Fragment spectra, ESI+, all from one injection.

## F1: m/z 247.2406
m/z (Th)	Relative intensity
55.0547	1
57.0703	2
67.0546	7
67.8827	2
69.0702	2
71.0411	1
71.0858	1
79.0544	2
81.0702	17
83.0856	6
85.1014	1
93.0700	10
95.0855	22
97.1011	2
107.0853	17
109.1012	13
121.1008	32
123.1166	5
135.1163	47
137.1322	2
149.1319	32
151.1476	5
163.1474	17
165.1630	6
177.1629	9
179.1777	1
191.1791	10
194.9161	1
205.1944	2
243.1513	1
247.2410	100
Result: Composition C18H31+; not identified further. It comes off at 24.9 min.
Annotated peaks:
  57.0703 C4H9+
  67.0546 C5H7+
  69.0702 C5H9+
  79.0544 C6H7+
  81.0702 C6H9+
  83.0856 C6H11+
  93.0700 C7H9+
  95.0855 C7H11+
  97.1011 C7H13+
  107.0853 C8H11+
  109.1012 C8H13+
  121.1008 C9H13+
  123.1166 C9H15+
  135.1163 C10H15+
  149.1319 C11H17+ (loss of C7H14)
  151.1476 C11H19+ (loss of C7H12)
  163.1474 C12H19+ (loss of C6H12)
  165.1630 C12H21+ (loss of C6H10)
  177.1629 C13H21+ (loss of C5H10)
  191.1791 C14H23+ (loss of C4H8)
  247.2410 C18H31+ precursor

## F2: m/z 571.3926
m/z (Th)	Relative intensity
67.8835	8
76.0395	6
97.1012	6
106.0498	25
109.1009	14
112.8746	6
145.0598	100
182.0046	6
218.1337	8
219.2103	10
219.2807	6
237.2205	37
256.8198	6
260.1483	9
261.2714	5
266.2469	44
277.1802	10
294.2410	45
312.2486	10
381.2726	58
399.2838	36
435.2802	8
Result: Likely formula C30H54N2O8 ([M+H]+, ion C30H55N2O8+). Likely class: Carboxylic acids and derivatives. It comes off at 25.5 min.
Annotated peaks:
  76.0395 C2H6NO2+
  97.1012 C7H13+
  106.0498 C3H8NO3+
  109.1009 C8H13+
  145.0598 C5H9N2O3+
  219.2103 C16H27+
  237.2205 C16H29O+
  260.1483 C12H22NO5+
  266.2469 C17H32NO+
  277.1802 C17H25O3+
  381.2726 C21H37N2O4+
  399.2838 C21H39N2O5+

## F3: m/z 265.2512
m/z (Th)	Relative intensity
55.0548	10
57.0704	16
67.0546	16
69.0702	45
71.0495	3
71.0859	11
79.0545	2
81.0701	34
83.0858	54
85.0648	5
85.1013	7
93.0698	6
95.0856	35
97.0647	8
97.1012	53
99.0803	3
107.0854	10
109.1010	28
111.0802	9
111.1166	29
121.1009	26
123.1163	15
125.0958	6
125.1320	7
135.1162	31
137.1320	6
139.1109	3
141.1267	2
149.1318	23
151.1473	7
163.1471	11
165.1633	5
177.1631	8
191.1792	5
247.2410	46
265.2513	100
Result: Composition C18H33O+; not identified further. It comes off at 24.9 min.
Annotated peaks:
  55.0548 C4H7+
  57.0704 C4H9+
  67.0546 C5H7+
  69.0702 C5H9+
  71.0495 C4H7O+
  71.0859 C5H11+
  81.0701 C6H9+
  83.0858 C6H11+
  85.0648 C5H9O+
  85.1013 C6H13+
  93.0698 C7H9+
  95.0856 C7H11+
  97.0647 C6H9O+
  97.1012 C7H13+
  99.0803 C6H11O+
  107.0854 C8H11+
  109.1010 C8H13+
  111.0802 C7H11O+
  111.1166 C8H15+
  121.1009 C9H13+
  123.1163 C9H15+
  125.0958 C8H13O+
  125.1320 C9H17+
  135.1162 C10H15+
  137.1320 C10H17+
  139.1109 C9H15O+
  141.1267 C9H17O+
  149.1318 C11H17+
  151.1473 C11H19+
  163.1471 C12H19+
  165.1633 C12H21+
  177.1631 C13H21+ (loss of C5H12O)
  191.1792 C14H23+ (loss of C4H10O)
  247.2410 C18H31+ (loss of H2O)
  265.2513 C18H33O+ precursor

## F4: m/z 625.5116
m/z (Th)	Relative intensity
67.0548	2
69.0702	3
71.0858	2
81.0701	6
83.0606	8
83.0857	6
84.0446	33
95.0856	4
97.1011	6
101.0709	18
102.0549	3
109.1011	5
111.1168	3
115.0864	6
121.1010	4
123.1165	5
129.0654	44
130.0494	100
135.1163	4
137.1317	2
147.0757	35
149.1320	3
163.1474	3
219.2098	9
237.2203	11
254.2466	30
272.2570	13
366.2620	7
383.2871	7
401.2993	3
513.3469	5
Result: Likely formula C36H68N2O6 ([M+H]+, ion C36H69N2O6+). Likely class: Carboxylic acids and derivatives. It comes off at 24.2 min.
Possible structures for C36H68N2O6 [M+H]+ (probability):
  CC(C)CCCCCCCCCCCC(=O)OC(CCCCCCCCCCC(C)C)CC(=O)NC(CCC(N)=O)C(=O)O (in silico) (0.11)
  CCCCCCCCCCCCCC(CC(=O)NC(CCC(N)=O)C(=O)O)OC(=O)CCCCCCCCCCCC(C)C (in silico) (0.04)
  something else (0.85)
Annotated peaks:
  81.0701 C6H9+
  83.0606 C4H7N2+
  83.0857 C6H11+
  84.0446 C4H6NO+
  95.0856 C7H11+
  97.1011 C7H13+
  101.0709 C4H9N2O+
  109.1011 C8H13+
  115.0864 C5H11N2O+
  123.1165 C9H15+
  129.0654 C5H9N2O2+
  130.0494 C5H8NO3+
  135.1163 C10H15+
  147.0757 C5H11N2O3+
  219.2098 C16H27+
  237.2203 C16H29O+
  254.2466 C16H32NO+
  272.2570 C16H34NO2+
  366.2620 C21H36NO4+

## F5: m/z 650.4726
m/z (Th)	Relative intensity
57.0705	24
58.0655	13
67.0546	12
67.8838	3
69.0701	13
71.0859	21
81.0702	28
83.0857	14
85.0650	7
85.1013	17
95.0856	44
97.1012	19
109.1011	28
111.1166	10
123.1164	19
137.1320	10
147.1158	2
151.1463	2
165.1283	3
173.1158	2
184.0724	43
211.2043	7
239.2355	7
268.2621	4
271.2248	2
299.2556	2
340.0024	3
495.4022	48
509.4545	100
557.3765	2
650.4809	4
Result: Composition C34H69NO8P+; not identified further. Likely class: Glycerophospholipids. It comes off at 24.2 min.
Annotated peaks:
  57.0705 C4H9+
  58.0655 C3H8N+
  67.0546 C5H7+
  69.0701 C5H9+
  71.0859 C5H11+
  81.0702 C6H9+
  83.0857 C6H11+
  85.0650 C5H9O+
  85.1013 C6H13+
  95.0856 C7H11+
  97.1012 C7H13+
  109.1011 C8H13+
  111.1166 C8H15+
  123.1164 C9H15+
  137.1320 C10H17+
  184.0724 C5H15NO4P+
  211.2043 C14H27O+
  495.4022 C30H55O5+
  509.4545 C32H61O4+
  650.4809 C34H69NO8P+ precursor

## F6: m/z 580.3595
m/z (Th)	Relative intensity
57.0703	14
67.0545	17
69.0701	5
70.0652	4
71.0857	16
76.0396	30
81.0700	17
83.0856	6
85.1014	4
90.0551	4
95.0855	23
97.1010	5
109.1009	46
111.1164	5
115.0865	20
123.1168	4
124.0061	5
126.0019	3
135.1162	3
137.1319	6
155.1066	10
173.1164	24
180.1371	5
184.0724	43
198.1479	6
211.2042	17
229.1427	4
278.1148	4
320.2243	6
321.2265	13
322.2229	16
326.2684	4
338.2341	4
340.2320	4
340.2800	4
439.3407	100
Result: Composition C28H55NO9P+; not identified further. Likely class: Glycerophospholipids. It comes off at 25.5 min.
Annotated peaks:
  57.0703 C4H9+
  67.0545 C5H7+
  69.0701 C5H9+
  70.0652 C4H8N+
  71.0857 C5H11+
  76.0396 C2H6NO2+
  81.0700 C6H9+
  83.0856 C6H11+
  95.0855 C7H11+
  97.1010 C7H13+
  109.1009 C8H13+
  111.1164 C8H15+
  137.1319 C10H17+
  155.1066 C9H15O2+
  173.1164 C9H17O3+
  180.1371 C11H18NO+
  184.0724 C5H15NO4P+
  198.1479 C11H20NO2+
  321.2265 C16H33O6+
  322.2229 C15H32NO6+
  326.2684 C19H36NO3+
  439.3407 C26H47O5+

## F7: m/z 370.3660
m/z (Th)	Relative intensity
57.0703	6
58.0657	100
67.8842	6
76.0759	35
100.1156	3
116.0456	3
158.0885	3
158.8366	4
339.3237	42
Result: Likely formula C23H47NO2 ([M+H]+, ion C23H48NO2+). Likely class: Fatty Acyls. It comes off at 24.4 min.
Possible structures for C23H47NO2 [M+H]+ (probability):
  CCCCCCCCCCCCCCCCCCCC(=O)N(C)CCO (in silico) (0.06)
  N-(2-hydroxypropyl)icosanamide, CCCCCCCCCCCCCCCCCCCC(=O)NCC(C)O (0.04)
  N-(2-hydroxyethyl)-N,3,7,11,15-pentamethylhexadecanamide, CC(C)CCCC(C)CCCC(C)CCCC(C)CC(=O)N(C)CCO (0.03)
  something else (0.87)
Annotated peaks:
  57.0703 C4H9+
  58.0657 C3H8N+
  76.0759 C3H10NO+

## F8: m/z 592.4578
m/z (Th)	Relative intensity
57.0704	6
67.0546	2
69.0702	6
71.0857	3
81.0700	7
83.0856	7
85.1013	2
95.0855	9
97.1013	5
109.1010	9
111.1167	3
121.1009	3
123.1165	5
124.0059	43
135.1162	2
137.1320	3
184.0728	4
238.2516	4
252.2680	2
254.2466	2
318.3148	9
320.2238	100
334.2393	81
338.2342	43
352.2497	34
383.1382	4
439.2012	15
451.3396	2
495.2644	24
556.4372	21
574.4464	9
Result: Likely formula C32H65NO6S ([M+H]+, ion C32H66NO6S+). Likely class: Fatty Acyls. It comes off at 24.9 min.
Possible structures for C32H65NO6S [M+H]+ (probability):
  CC(C)CCCCCCCCCCCC(O)C(CS(=O)(=O)O)NC(=O)C(O)CCCCCCCCCCC(C)C (0.23)
  CCCCCCCCCCCCCCC(O)C(CS(=O)(=O)O)NC(=O)C(O)CCCCCCCCCCCCC (0.03)
  something else (0.74)
Annotated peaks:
  57.0704 C4H9+
  69.0702 C5H9+
  81.0700 C6H9+
  83.0856 C6H11+
  95.0855 C7H11+
  97.1013 C7H13+
  109.1010 C8H13+
  123.1165 C9H15+
  124.0059 C2H6NO3S+
  318.3148 C22H40N+
  320.2238 C16H34NO3S+
  334.2393 C17H36NO3S+
  338.2342 C16H36NO4S+
  352.2497 C17H38NO4S+
  556.4372 C32H62NO4S+ (loss of 2 H2O)

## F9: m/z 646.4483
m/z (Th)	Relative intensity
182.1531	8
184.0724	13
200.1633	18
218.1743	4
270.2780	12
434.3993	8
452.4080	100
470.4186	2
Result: No annotation. It comes off at 24.7 min.

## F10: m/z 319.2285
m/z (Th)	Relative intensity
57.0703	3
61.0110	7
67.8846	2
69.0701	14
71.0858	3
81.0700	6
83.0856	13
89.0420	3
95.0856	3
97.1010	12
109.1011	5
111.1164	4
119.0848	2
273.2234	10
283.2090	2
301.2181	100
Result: Formula C17H34O3S ([M+H]+), rings plus double bonds: 1. No structure assigned. It comes off at 25.2 min.
Annotated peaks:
  61.0110 C2H5S+
  69.0701 C5H9+
  81.0700 C6H9+
  83.0856 C6H11+
  97.1010 C7H13+
  109.1011 C8H13+
  111.1164 C8H15+
  273.2234 C16H33OS+ (loss of CH2O2)
  301.2181 C17H33O2S+ (loss of H2O)

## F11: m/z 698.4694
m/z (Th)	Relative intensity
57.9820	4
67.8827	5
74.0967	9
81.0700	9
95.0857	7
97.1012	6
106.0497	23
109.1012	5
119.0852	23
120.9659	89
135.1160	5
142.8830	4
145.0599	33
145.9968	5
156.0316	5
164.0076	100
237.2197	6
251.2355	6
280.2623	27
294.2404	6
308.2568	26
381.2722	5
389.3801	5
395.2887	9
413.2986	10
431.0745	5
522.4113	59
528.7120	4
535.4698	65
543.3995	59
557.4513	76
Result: Likely formula C36H70NO8P ([M+Na]+, ion C36H70NNaO8P+). Likely class: Glycerophospholipids. It comes off at 24.9 min.
Annotated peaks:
  74.0967 C4H12N+
  81.0700 C6H9+
  95.0857 C7H11+
  97.1012 C7H13+
  106.0497 C3H8NO3+
  109.1012 C8H13+
  119.0852 C9H11+
  135.1160 C10H15+
  145.9968 C2H6NNaO3P+
  164.0076 C2H8NNaO4P+
  251.2355 C17H31O+
  280.2623 C18H34NO+
  294.2404 C16H33NNaO2+
  308.2568 C19H34NO2+
  522.4113 C29H57NNaO5+
  557.4513 C34H62NaO4+

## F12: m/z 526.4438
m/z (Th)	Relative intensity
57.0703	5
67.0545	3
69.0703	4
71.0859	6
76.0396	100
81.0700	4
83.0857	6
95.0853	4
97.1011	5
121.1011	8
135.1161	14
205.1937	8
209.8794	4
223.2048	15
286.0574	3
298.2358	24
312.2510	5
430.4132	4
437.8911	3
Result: Likely formula C31H59NO5 ([M+H]+, ion C31H60NO5+). Likely class: Carboxylic acids and derivatives. It comes off at 24.9 min.
Possible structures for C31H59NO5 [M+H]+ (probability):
  2-(8-tetradecanoyloxypentadecanoylamino)acetic acid, CCCCCCCCCCCCCC(=O)OC(CCCCCCC)CCCCCCC(=O)NCC(=O)O (0.15)
  2-(8-pentadecanoyloxytetradecanoylamino)acetic acid, CCCCCCCCCCCCCCC(=O)OC(CCCCCC)CCCCCCC(=O)NCC(=O)O (0.06)
  CC(C)CCCCCCCCCCC(=O)OC(CCCCCCCCCC(C)C)CC(=O)NCC(=O)O (in silico) (0.03)
  something else (0.76)
Annotated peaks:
  57.0703 C4H9+
  71.0859 C5H11+
  76.0396 C2H6NO2+
  83.0857 C6H11+
  97.1011 C7H13+
  121.1011 C9H13+
  135.1161 C10H15+
  223.2048 C15H27O+

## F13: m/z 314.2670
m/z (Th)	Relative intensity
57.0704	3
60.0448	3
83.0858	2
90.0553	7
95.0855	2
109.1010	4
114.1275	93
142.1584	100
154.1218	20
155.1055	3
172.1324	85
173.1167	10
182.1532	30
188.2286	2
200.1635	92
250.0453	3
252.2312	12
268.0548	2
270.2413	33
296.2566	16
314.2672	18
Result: Best ion formula, uncertain: C18H36NO3+. It comes off at 24.2 min.
Annotated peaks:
  90.0553 C3H8NO2+
  114.1275 C7H16N+
  142.1584 C9H20N+
  154.1218 C9H16NO+
  172.1324 C9H18NO2+
  173.1167 C9H17O3+
  182.1532 C11H20NO+
  200.1635 C11H22NO2+
  252.2312 C16H30NO+ (loss of C2H6O2)
  270.2413 C16H32NO2+ (loss of C2H4O)
  314.2672 C18H36NO3+ precursor

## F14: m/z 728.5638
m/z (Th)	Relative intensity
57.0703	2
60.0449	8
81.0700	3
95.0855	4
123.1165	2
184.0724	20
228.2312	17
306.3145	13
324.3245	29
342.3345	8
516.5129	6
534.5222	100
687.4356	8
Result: Likely formula C41H77NO9 ([M+H]+, ion C41H78NO9+). Likely class: Sphingolipids. It comes off at 24.2 min.
Annotated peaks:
  60.0449 C2H6NO+
  184.0724 C9H12O4+•
  228.2312 C14H30NO+
  306.3145 C21H40N+
  324.3245 C21H42NO+
  516.5129 C35H66NO+
  534.5222 C35H68NO2+

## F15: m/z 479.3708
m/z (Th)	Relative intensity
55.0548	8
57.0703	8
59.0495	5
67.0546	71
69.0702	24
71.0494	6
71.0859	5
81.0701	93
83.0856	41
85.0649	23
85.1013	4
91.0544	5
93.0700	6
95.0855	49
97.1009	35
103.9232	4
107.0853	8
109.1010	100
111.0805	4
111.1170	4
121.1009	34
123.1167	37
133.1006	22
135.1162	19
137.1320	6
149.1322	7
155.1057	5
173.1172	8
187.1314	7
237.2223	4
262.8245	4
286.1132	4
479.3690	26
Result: Composition C29H51O5+; not identified further. It comes off at 25.4 min.
Annotated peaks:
  55.0548 C4H7+
  57.0703 C4H9+
  59.0495 C3H7O+
  67.0546 C5H7+
  69.0702 C5H9+
  71.0494 C4H7O+
  71.0859 C5H11+
  81.0701 C6H9+
  83.0856 C6H11+
  85.0649 C5H9O+
  85.1013 C6H13+
  91.0544 C7H7+
  93.0700 C7H9+
  95.0855 C7H11+
  97.1009 C7H13+
  107.0853 C8H11+
  109.1010 C8H13+
  111.1170 C8H15+
  121.1009 C9H13+
  123.1167 C9H15+
  133.1006 C10H13+
  135.1162 C10H15+
  137.1320 C10H17+
  149.1322 C11H17+
  155.1057 C9H15O2+
  173.1172 C9H17O3+
  479.3690 C29H51O5+ precursor

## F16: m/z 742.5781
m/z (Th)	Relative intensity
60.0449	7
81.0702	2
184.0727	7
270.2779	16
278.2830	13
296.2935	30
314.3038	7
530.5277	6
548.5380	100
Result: Best ion formula, uncertain: C42H80NO9+. It comes off at 24.8 min.
Possible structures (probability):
  GlcAbeta-Cer(d18:1/18:0), CCCCCCCCCCCCCC=CC(O)C(COC1OC(C(=O)O)C(O)C(O)C1O)NC(=O)CCCCCCCCCCCCCCCCC as [M+H]+ (0.05)
  CCCCCCCCCCCCCCCCC(=O)NC(COC1OC(C(=O)O)C(O)C(O)C1O)C(O)C(O)CCCCCCCCCCCCCCC as [M+H-H2O]+ (in silico) (0.05)
  something else (0.90)
Annotated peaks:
  60.0449 C2H6NO+
  270.2779 C17H36NO+
  278.2830 C19H36N+
  296.2935 C19H38NO+
  314.3038 C19H40NO2+
  530.5277 C36H68NO+
  548.5380 C36H70NO2+

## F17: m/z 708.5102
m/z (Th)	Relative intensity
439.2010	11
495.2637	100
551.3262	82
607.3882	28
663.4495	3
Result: Unknown. It comes off at 24.4 min.

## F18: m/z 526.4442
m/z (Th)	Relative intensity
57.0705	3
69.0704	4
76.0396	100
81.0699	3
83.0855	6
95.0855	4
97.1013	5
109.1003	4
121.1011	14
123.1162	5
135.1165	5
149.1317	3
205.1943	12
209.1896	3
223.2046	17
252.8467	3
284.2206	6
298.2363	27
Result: Composition C31H60NO5+; not identified further. Likely class: Carboxylic acids and derivatives. It comes off at 25.3 min.
Annotated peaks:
  76.0396 C2H6NO2+
  83.0855 C6H11+
  95.0855 C7H11+
  97.1013 C7H13+
  121.1011 C9H13+
  123.1162 C9H15+
  135.1165 C10H15+
  205.1943 C15H25+
  223.2046 C15H27O+
  284.2206 C16H30NO3+
  298.2363 C17H32NO3+

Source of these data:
Sample origin: Lutibacter flavus
Instrument: Q Exactive Plus
Preparation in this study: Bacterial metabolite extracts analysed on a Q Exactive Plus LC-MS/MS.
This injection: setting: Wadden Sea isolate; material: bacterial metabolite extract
Data set: microbeMASST submission MPI Bremen
Tags: Bacteria, Metabolite extract
